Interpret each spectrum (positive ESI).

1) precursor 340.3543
340.354,100%(precursor)  74.097,14%(C4H12N+)  57.070,7%(C4H9+)  95.085,5%(C7H11+)  83.085,5%(C6H11+)  71.086,4%(C5H11+)  81.070,4%(C6H9+)  69.070,4%(C5H9+)  91.057,4%  97.101,3%(C7H13+)  85.101,3%(C6H13+)  109.101,3%(C8H13+)  121.100,2%(C9H13+)  135.115,2%  67.054,1%(C5H7+)  107.085,1%(C8H11+)  149.131,1%(C11H17+)  55.055,1%(C4H7+)  97.065,1%(C6H9O+)  93.070,1%(C7H9+)  101.059,1%  95.015,1%  73.047,1%  223.962,1%  145.850,1%  147.116,1%  85.966,1%
Identity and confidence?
Ion formula C22H46NO+; adduct and structure open. Retention time: 17.2 min.

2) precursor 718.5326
95.085,100%(C7H11+)  81.070,69%(C6H9+)  109.101,68%(C8H13+)  71.086,62%(C5H11+)  83.086,61%(C6H11+)  57.070,60%(C4H9+)  69.070,58%(C5H9+)  97.101,46%(C7H13+)  85.101,43%(C6H13+)  67.054,41%(C5H7+)  184.072,38%(C5H15NO4P+)  121.101,31%(C9H13+)  123.116,22%(C9H15+)  135.116,21%(C10H15+)  55.055,18%(C4H7+)  111.116,14%(C8H15+)  93.070,14%(C7H9+)  107.085,13%(C8H11+)  149.131,12%(C11H17+)  577.514,11%(C37H69O4+)  308.291,11%  79.054,8%(C6H7+)  239.235,8%  578.516,8%  137.132,8%(C10H17+)  113.095,8%(C7H13O+)  151.147,7%(C11H19+)  96.089,5%  313.271,4%(C19H37O3+)  86.096,4%  265.251,3%  247.240,3%
Best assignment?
Ion formula C39H77NO8P+; adduct and structure open. Retention time: 17.4 min.

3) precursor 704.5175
184.072,100%(C5H15NO4P+)  95.085,37%(C7H11+)  57.070,24%(C4H9+)  92.044,23%  85.101,21%(C6H13+)  69.070,20%(C5H9+)  81.070,19%(C6H9+)  83.085,12%(C6H11+)  109.101,12%(C8H13+)  135.117,11%(C10H15+)  71.086,11%(C5H11+)  67.054,8%(C5H7+)  97.101,8%(C7H13+)  89.060,8%  59.050,7%(C3H7O+)  185.075,6%  294.277,6%(C19H36NO+)  667.002,6%  339.889,5%  416.168,5%  71.050,4%(C4H7O+)
Annotation?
[M+H]+ of PC 30:1, C38H74NO8P (rule-based lipid annotation). Retention time: 17.1 min.

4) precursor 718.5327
95.085,100%(C7H11+)  184.072,81%(C5H15NO4P+)  57.070,67%(C4H9+)  81.070,67%(C6H9+)  83.085,66%(C6H11+)  69.070,65%(C5H9+)  71.086,60%(C5H11+)  109.101,58%(C8H13+)  85.101,50%(C6H13+)  67.054,38%(C5H7+)  97.101,38%(C7H13+)  121.100,28%(C9H13+)  55.055,24%(C4H7+)  135.116,19%(C10H15+)  123.116,17%(C9H15+)  149.132,14%(C11H17+)  111.116,13%(C8H15+)  308.292,11%  79.054,6%(C6H7+)  96.089,5%  86.096,5%(C5H12N+)  93.070,5%(C7H9+)  577.511,5%  107.085,5%(C8H11+)  137.131,4%(C10H17+)  72.089,4%  84.089,4%  313.271,4%  163.147,3%  99.116,3%  289.701,3%  55.052,3%  203.903,3%  113.096,3%  339.284,3%
Annotation?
PC 31:1, C39H76NO8P, [M+H]+; phosphatidylcholine by its class-specific fragments. Only the total of carbons and double bonds is known. Retention time: 17.4 min.

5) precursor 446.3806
446.380,100%(precursor)  57.070,15%(C4H9+)  71.086,14%(C5H11+)  85.101,10%(C6H13+)  58.065,9%(C3H8N+)  60.081,7%(C3H10N+)  82.989,6%  144.101,4%(C7H14NO2+)  75.044,4%(C3H7O2+)  87.044,2%(C4H7O2+)  236.148,2%(C10H22NO5+)  59.073,2%  131.069,2%(C6H11O3+)  149.022,1%  162.111,1%(C7H16NO3+)  57.034,1%(C3H5O+)  85.028,1%(C4H5O2+)  218.137,1%(C10H20NO4+)  83.085,1%(C6H11+)  69.070,1%(C5H9+)  105.054,1%(C4H9O3+)
Which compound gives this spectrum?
Ion formula C25H52NO5+; adduct and structure open. Retention time: 17.4 min.

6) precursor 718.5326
95.085,100%(C7H11+)  81.070,72%(C6H9+)  184.072,68%(C5H15NO4P+)  57.070,67%(C4H9+)  69.070,62%(C5H9+)  71.086,55%(C5H11+)  83.085,48%(C6H11+)  85.101,45%(C6H13+)  109.101,41%(C8H13+)  97.101,40%(C7H13+)  67.054,32%(C5H7+)  55.055,19%(C4H7+)  123.116,19%(C9H15+)  308.291,15%  121.101,15%(C9H13+)  135.116,14%(C10H15+)  111.116,11%(C8H15+)  79.054,6%(C6H7+)  86.096,6%(C5H12N+)  107.085,6%(C8H11+)  110.104,6%  96.089,6%  93.070,5%(C7H9+)  137.132,5%(C10H17+)  82.073,4%  149.131,4%(C11H17+)  577.517,3%  247.239,3%  230.044,3%  84.089,3%
Identity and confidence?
Fragments are those of a phosphatidylcholine. Mass fits PC 31:1, C39H76NO8P, as [M+H]+. Only the total of carbons and double bonds is known. Retention time: 17.2 min.

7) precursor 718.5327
95.085,100%(C7H11+)  81.070,70%(C6H9+)  57.070,69%(C4H9+)  83.086,64%(C6H11+)  109.101,61%(C8H13+)  69.070,60%(C5H9+)  71.086,57%(C5H11+)  97.101,47%(C7H13+)  85.101,47%(C6H13+)  184.072,43%(C5H15NO4P+)  67.054,40%(C5H7+)  121.101,24%(C9H13+)  135.116,22%(C10H15+)  123.116,22%(C9H15+)  55.055,19%(C4H7+)  111.116,17%(C8H15+)  93.069,13%(C7H9+)  577.513,12%  96.089,11%  149.131,10%(C11H17+)  107.085,10%(C8H11+)  265.250,9%  308.291,5%  137.131,5%(C10H17+)  79.054,4%(C6H7+)  247.239,4%  85.064,4%  313.269,3%  282.278,3%  86.104,3%  239.235,3%  151.147,3%
Annotation?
Ion formula C39H77NO8P+; adduct and structure open. Retention time: 17.6 min.

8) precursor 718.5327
95.085,100%(C7H11+)  81.070,69%(C6H9+)  71.086,68%(C5H11+)  83.085,64%(C6H11+)  184.072,64%(C5H15NO4P+)  57.070,64%(C4H9+)  109.101,60%(C8H13+)  69.070,51%(C5H9+)  85.101,47%(C6H13+)  97.101,44%(C7H13+)  67.054,39%(C5H7+)  123.116,20%(C9H15+)  121.101,20%(C9H13+)  55.055,18%(C4H7+)  135.116,17%(C10H15+)  111.116,12%(C8H15+)  308.292,12%(C20H38NO+)  107.085,11%(C8H11+)  93.070,10%(C7H9+)  577.511,9%  149.131,9%(C11H17+)  282.276,5%  265.251,5%(C18H33O+)  79.054,5%(C6H7+)  313.272,5%(C19H37O3+)  113.095,4%(C7H13O+)  339.289,4%  72.089,4%  578.521,4%  247.239,4%  96.089,4%  137.132,4%  151.147,4%  110.104,3%  98.104,3%  82.073,3%
Annotation?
Ion formula C39H77NO8P+; adduct and structure open. Retention time: 17.1 min.

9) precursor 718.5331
95.085,100%(C7H11+)  81.070,80%(C6H9+)  57.070,67%(C4H9+)  71.086,62%(C5H11+)  109.101,61%(C8H13+)  83.086,60%(C6H11+)  69.070,56%(C5H9+)  97.101,43%(C7H13+)  184.072,41%(C5H15NO4P+)  85.101,39%(C6H13+)  67.054,37%(C5H7+)  123.116,21%(C9H15+)  55.055,21%(C4H7+)  121.100,18%(C9H13+)  135.116,17%(C10H15+)  111.117,13%(C8H15+)  308.291,11%  265.251,11%(C18H33O+)  93.070,11%(C7H9+)  149.131,10%(C11H17+)  96.089,10%  577.515,9%(C37H69O4+)  107.085,9%(C8H11+)  137.131,9%(C10H17+)  79.054,8%(C6H7+)  313.271,7%(C19H37O3+)  125.132,4%(C9H17+)  339.286,4%  239.234,4%  282.277,4%  82.073,3%  113.095,3%  110.104,3%  89.060,3%  99.080,3%
What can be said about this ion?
Ion formula C39H77NO8P+; adduct and structure open. Likely class: Glycerophospholipids. Retention time: 17.2 min.

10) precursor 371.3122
129.054,100%(C6H9O3+)  101.059,92%(C5H9O2+)  111.043,69%(C6H7O2+)  147.064,65%(C6H11O4+)  57.070,40%(C4H9+ from *CCCC)  71.086,38%(C5H11+)  83.085,10%  83.049,10%(C5H7O+)  95.085,8%  55.055,7%(C4H7+)  69.070,6%  130.057,6%  239.948,5%  81.070,5%  333.710,5%  88.036,4%  154.155,4%  66.951,4%
Annotation?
Level 2: Di(2-ethylhexyl) adipate | C22H42O4 | [M+H]+ | CCCCC(CC)COC(=O)CCCCC(=O)OCC(CC)CCCC. Retention time: 17.4 min.

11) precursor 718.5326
95.085,100%(C7H11+)  184.072,71%(C5H15NO4P+)  57.070,68%(C4H9+)  71.086,64%(C5H11+)  69.070,64%(C5H9+)  81.070,63%(C6H9+)  109.101,55%(C8H13+)  83.085,54%(C6H11+)  85.101,49%(C6H13+)  67.054,45%(C5H7+)  97.101,44%(C7H13+)  123.116,27%(C9H15+)  55.055,20%(C4H7+)  121.100,19%(C9H13+)  135.116,15%(C10H15+)  308.292,15%  111.116,15%(C8H15+)  93.070,13%(C7H9+)  577.514,12%(C37H69O4+)  92.044,11%  107.085,9%(C8H11+)  96.089,6%  149.131,5%(C11H17+)  313.272,5%(C19H37O3+)  265.252,5%(C18H33O+)  185.075,4%  309.296,4%  79.054,4%  124.999,4%  137.132,4%  70.073,4%  282.278,3%  86.096,3%  113.096,3%  72.089,3%  85.065,3%
Identity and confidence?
Ion formula C39H77NO8P+; adduct and structure open. Retention time: 17.0 min.

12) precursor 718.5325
95.085,100%(C7H11+)  81.070,64%(C6H9+)  83.085,63%(C6H11+)  57.070,62%(C4H9+)  71.086,58%(C5H11+)  109.101,53%(C8H13+)  184.072,51%(C5H15NO4P+)  69.070,51%(C5H9+)  97.101,44%(C7H13+)  67.054,37%(C5H7+)  85.101,34%(C6H13+)  121.100,22%(C9H13+)  55.055,18%(C4H7+)  135.115,17%(C10H15+)  123.116,17%(C9H15+)  111.117,16%(C8H15+)  308.292,14%(C20H38NO+)  93.070,12%(C7H9+)  577.511,9%  137.131,9%(C10H17+)  107.085,8%(C8H11+)  113.096,5%(C7H13O+)  110.104,5%  86.096,5%(C5H12N+)  96.089,4%  149.131,4%(C11H17+)  239.235,4%(C16H31O+)  70.073,4%  85.064,4%(C5H9O+)  265.251,4%(C18H33O+)  313.271,3%  92.046,3%  151.147,3%  79.054,3%  82.073,3%  282.276,3%
Annotation?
Ion formula C39H77NO8P+; adduct and structure open. Likely class: Glycerophospholipids. Retention time: 17.5 min.

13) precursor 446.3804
446.380,100%(precursor)  57.070,48%(C4H9+)  71.086,47%(C5H11+)  85.101,32%(C6H13+)  82.989,30%  58.065,9%(C3H8N+)  60.081,7%(C3H10N+)  149.022,6%  75.044,5%(C3H7O2+)  87.044,4%(C4H7O2+)  72.089,4%  144.101,3%(C7H14NO2+)  236.147,2%  58.074,2%  99.116,2%  85.028,2%  97.101,2%  59.073,1%
What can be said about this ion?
Ion formula C25H52NO5+; adduct and structure open. Retention time: 17.6 min.

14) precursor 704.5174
184.072,100%(C5H15NO4P+)  95.085,36%(C7H11+)  81.070,35%(C6H9+)  92.044,31%  83.085,28%(C6H11+)  69.070,18%(C5H9+)  71.086,17%(C5H11+)  67.055,16%(C5H7+)  109.101,13%(C8H13+)  97.101,12%(C7H13+)  85.101,11%(C6H13+)  698.953,8%  511.056,8%  135.032,8%  306.039,7%
Which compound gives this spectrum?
Level 3: PC 30:1 | C38H74NO8P | [M+H]+. Only the total of carbons and double bonds is known. Retention time: 17.4 min.

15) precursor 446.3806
446.380,100%(precursor)  57.070,16%(C4H9+)  71.086,15%(C5H11+)  58.065,11%(C3H8N+)  85.101,10%(C6H13+)  60.081,8%(C3H10N+)  82.989,5%  75.044,5%(C3H7O2+)  144.101,5%(C7H14NO2+)  87.044,3%(C4H7O2+)  236.147,2%(C10H22NO5+)  57.034,2%(C3H5O+)  131.069,2%(C6H11O3+)  85.028,2%(C4H5O2+)  59.073,2%  162.111,1%(C7H16NO3+)  149.022,1%  72.089,1%  105.054,1%(C4H9O3+)  86.104,1%  69.070,1%(C5H9+)  99.116,1%(C7H15+)  218.138,1%(C10H20NO4+)
Which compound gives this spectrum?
Ion formula C25H52NO5+; adduct and structure open. Retention time: 17.3 min.

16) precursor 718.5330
184.072,100%(C5H15NO4P+)  95.085,99%(C7H11+)  81.070,74%(C6H9+)  71.086,69%(C5H11+)  57.070,68%(C4H9+)  83.085,55%(C6H11+)  69.070,54%(C5H9+)  109.101,53%(C8H13+)  85.101,49%(C6H13+)  97.101,48%(C7H13+)  67.054,39%(C5H7+)  55.055,19%(C4H7+)  135.116,17%(C10H15+)  121.101,15%(C9H13+)  123.116,14%(C9H15+)  93.070,13%(C7H9+)  86.096,9%(C5H12N+)  111.116,9%(C8H15+)  308.293,8%(C20H38NO+)  107.085,6%(C8H11+)  577.514,6%(C37H69O4+)  96.089,6%  137.132,6%(C10H17+)  79.054,5%(C6H7+)  247.239,5%  125.132,5%(C9H17+)  82.073,4%  313.271,4%  80.999,4%  181.213,4%  520.979,4%  313.911,4%  149.131,4%
Identity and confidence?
Ion formula C39H77NO8P+; adduct and structure open. Retention time: 17.6 min.

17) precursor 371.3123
129.054,100%(C6H9O3+)  101.059,76%(C5H9O2+)  147.064,58%(C6H11O4+)  111.044,56%(C6H7O2+)  71.086,38%(C5H11+)  57.070,27%(C4H9+ from *CCCC)  92.044,7%  83.049,6%(C5H7O+)  112.047,5%  55.055,5%(C4H7+)  310.343,4%  208.107,4%  109.101,4%  69.890,3%  130.057,3%  97.101,3%  85.883,3%  95.015,3%  95.085,3%  73.028,3%
What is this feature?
C22H42O4, seen as [M+H]+. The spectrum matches Di(2-ethylhexyl) adipate, CCCCC(CC)COC(=O)CCCCC(=O)OCC(CC)CCCC (MSI level 2). Retention time: 17.2 min.

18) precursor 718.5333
95.085,100%(C7H11+)  81.070,72%(C6H9+)  83.085,66%(C6H11+)  69.070,63%(C5H9+)  71.086,62%(C5H11+)  57.070,61%(C4H9+)  184.071,59%(C5H15NO4P+)  109.101,50%(C8H13+)  97.101,46%(C7H13+)  85.101,44%(C6H13+)  67.054,39%(C5H7+)  121.100,22%(C9H13+)  55.055,22%(C4H7+)  123.116,20%(C9H15+)  135.116,18%(C10H15+)  308.292,13%  96.088,9%  107.085,9%(C8H11+)  93.070,9%(C7H9+)  86.096,9%(C5H12N+)  577.512,8%  149.131,8%(C11H17+)  111.116,8%(C8H15+)  313.271,8%(C19H37O3+)  110.104,8%  92.044,7%  82.073,5%  265.250,4%(C18H33O+)  578.520,4%  72.089,4%  239.236,4%  151.147,4%  99.117,4%  137.132,4%  282.277,3%  85.065,3%
Identity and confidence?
Ion formula C39H77NO8P+; adduct and structure open. Retention time: 17.3 min.

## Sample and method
Source: Theonella swinhoei
Acquired on: Q Exactive
Study design: Extracts of the marine sponge Theonella swinhoei (yellow chemotype) were compared with extracts of Entotheonella-enriched cell fractions obtained by differential centrifugation. The aim was to show which sponge natural products are associated with the Entotheonella symbiont.
This injection: material: whole sponge extract; strain: yellow chemotype
Data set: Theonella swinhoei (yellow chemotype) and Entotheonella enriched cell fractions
